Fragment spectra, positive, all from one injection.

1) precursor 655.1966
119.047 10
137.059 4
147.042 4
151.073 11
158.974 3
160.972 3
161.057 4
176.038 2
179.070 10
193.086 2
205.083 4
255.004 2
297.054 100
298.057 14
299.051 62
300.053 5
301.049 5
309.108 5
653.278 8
No annotation. It comes off at 336 s.

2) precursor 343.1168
253.085 3 C16H13O3+ (loss of C3H6O3)
281.080 10 C17H13O4+ (loss of C2H6O2)
282.087 23
283.091 4
284.066 2
285.074 14 C16H13O5+ (loss of C3H6O)
286.078 3
297.075 26 C17H13O5+ (loss of C2H6O)
298.079 5
299.090 29 C17H15O5+ (loss of C2H4O)
300.094 5
309.075 14 C18H13O5+ (loss of CH6O)
310.082 15
311.056 3
311.089 9 C18H15O5+ (loss of CH4O)
313.070 100 C17H13O6+ (loss of C2H6)
314.073 17
315.076 2
327.086 24 C18H15O6+ (loss of CH4)
328.092 21
329.095 3
343.117 75 precursor
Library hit: Scutellarein tetramethyl ether; C19H18O6; [M+H]+; c1c(-c2ccc(OC)cc2)oc2cc(OC)c(OC)c(OC)c2c1=O. No standard was run, so an isomer is possible. It comes off at 345 s.

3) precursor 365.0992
307.060 2
335.052 100 C17H12NaO6+ (loss of C2H6)
336.057 15
342.049 3
349.070 6
350.074 23
365.099 39 precursor
[M+Na]+ of C19H18O6: Scutellarein tetramethyl ether, COc1ccc(-c2cc(=O)c3c(OC)c(OC)c(OC)cc3o2)cc1, or an isomer much like it. Class: Flavonoids. This ion alone may not settle the call. It comes off at 347 s.

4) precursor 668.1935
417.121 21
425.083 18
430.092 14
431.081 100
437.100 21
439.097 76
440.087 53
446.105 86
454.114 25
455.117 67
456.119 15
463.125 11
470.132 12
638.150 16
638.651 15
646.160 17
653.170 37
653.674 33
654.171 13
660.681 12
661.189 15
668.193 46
No annotation. It comes off at 356 s.

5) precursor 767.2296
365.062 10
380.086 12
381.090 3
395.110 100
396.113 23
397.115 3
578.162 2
The ion is C40H40NaO14+. It comes off at 362 s.

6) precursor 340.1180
282.081 6
284.053 18 C15H10NO5+ (loss of C4H8)
296.087 4 C17H14NO4+ (loss of C2H4O)
307.078 4
308.088 10 C18H14NO4+ (loss of CH4O)
309.084 5
310.070 83 C17H12NO5+ (loss of C2H6)
311.078 10
313.069 11
324.086 4 C18H14NO5+ (loss of CH4)
325.092 19
340.117 100 precursor
Likely formula C19H17NO5 ([M+H]+, ion C19H18NO5+). It comes off at 369 s.
Ranked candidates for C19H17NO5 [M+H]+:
  COc1c(O)ccc2c(=O)c3c(O)cc4c(c3[nH]c12)C=CC(C)(C)O4 20%
  Citracridone III, Cn1c2c(O)c(O)ccc2c(=O)c2c(O)cc3c(c21)C=CC(C)(C)O3 5%
  other 75%

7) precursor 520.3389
86.096 4
104.106 21 C5H14NO+
124.999 8 C2H6O4P+
184.072 100 C5H15NO4P+
185.074 6
258.108 3
337.267 4
503.333 3
520.341 17 precursor
Lipid: LPC 18:2 (C26H50NO7P, [M+H]+). It comes off at 409 s.

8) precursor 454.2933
98.984 4
155.006 5
282.277 11 C18H36NO+ (loss of C3H9O6P)
313.273 100 C19H37O3+ (loss of C2H8NO4P)
314.274 16
[M+H]+ of LPE 16:0, C21H44NO7P (rule-based lipid annotation). It comes off at 417 s.

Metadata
Source given for the study: food metagenome
MS platform: maXis
Preparation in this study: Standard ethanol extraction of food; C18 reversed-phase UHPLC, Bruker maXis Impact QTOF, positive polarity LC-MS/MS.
Method: C18 UHPLC, positive mode, maXis Impact
Extract: ethanol
Material: Orange_peel
Dataset: GFOP - Food - plate26 fruit/veg mixed
